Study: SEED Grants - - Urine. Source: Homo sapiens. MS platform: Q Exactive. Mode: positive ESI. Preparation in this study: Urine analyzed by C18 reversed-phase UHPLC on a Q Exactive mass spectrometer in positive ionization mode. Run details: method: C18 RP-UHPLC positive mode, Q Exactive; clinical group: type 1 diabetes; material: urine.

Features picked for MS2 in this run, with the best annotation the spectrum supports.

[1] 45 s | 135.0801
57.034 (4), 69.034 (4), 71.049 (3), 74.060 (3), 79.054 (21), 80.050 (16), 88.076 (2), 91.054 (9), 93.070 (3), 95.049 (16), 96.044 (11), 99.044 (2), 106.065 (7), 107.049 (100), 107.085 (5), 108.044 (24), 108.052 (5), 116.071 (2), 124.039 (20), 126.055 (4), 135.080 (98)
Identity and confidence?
The ion is C9H11O+.
Fragment ions: 135.080 precursor; 107.085 C8H11+ (CO lost); 107.049 C7H7O+ (C2H4 lost); 95.049 C6H7O+ (C3H4 lost); 91.054 C7H7+ (C2H4O lost); 79.054 C6H7+ (C3H4O lost); 57.034 C3H5O+ (C6H6 lost)

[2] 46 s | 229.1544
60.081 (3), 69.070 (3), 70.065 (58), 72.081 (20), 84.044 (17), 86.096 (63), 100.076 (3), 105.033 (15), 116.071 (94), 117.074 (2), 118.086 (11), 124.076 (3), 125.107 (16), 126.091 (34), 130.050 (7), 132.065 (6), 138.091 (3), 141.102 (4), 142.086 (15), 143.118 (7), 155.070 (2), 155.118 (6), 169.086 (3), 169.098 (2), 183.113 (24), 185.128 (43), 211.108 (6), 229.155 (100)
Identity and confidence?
Ion C11H21N2O3+, likely [M+H]+ of C11H20N2O3; structure open. Likely class: Carboxylic acids and derivatives.
Fragment ions: 229.155 precursor; 185.128 C9H17N2O2+ (C2H4O lost); 183.113 C9H15N2O2+ (C2H6O lost); 155.118 C8H15N2O+ (C3H6O2 lost); 143.118 C7H15N2O+ (C4H6O2 lost); 142.086 C7H12NO2+ (C4H9NO lost); 141.102 C7H13N2O+ (C4H8O2 lost); 132.065 C5H10NO3+ (C6H11N lost); 130.050 C5H8NO3+ (C6H13N lost); 126.091 C7H12NO+; 125.107 C7H13N2+; 118.086 C5H12NO2+; 116.071 C5H10NO2+; 105.033 C7H5O+; 86.096 C5H12N+; 84.044 C4H6NO+; 72.081 C4H10N+; 70.065 C4H8N+

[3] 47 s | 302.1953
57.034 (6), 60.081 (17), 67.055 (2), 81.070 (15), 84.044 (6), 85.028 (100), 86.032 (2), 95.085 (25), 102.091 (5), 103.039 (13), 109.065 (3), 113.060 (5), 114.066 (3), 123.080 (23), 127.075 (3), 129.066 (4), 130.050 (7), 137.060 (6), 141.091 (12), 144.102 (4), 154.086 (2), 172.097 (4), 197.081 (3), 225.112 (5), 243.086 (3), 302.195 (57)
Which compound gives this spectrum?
Fragments are those of a acylcarnitine. Mass fits CAR 8:1;O, C15H27NO5, as [M+H]+.
Fragment ions: 302.195 precursor; 225.112 C12H17O4+ (C3H11NO lost); 144.102 C7H14NO2+; 141.091 C8H13O2+; 137.060 C8H9O2+; 130.050 C5H8NO3+; 123.080 C8H11O+; 113.060 C6H9O2+; 103.039 C4H7O3+; 102.091 C5H12NO+; 95.085 C7H11+; 85.028 C4H5O2+; 84.044 C4H6NO+; 81.070 C6H9+; 60.081 C3H10N+; 57.034 C3H5O+
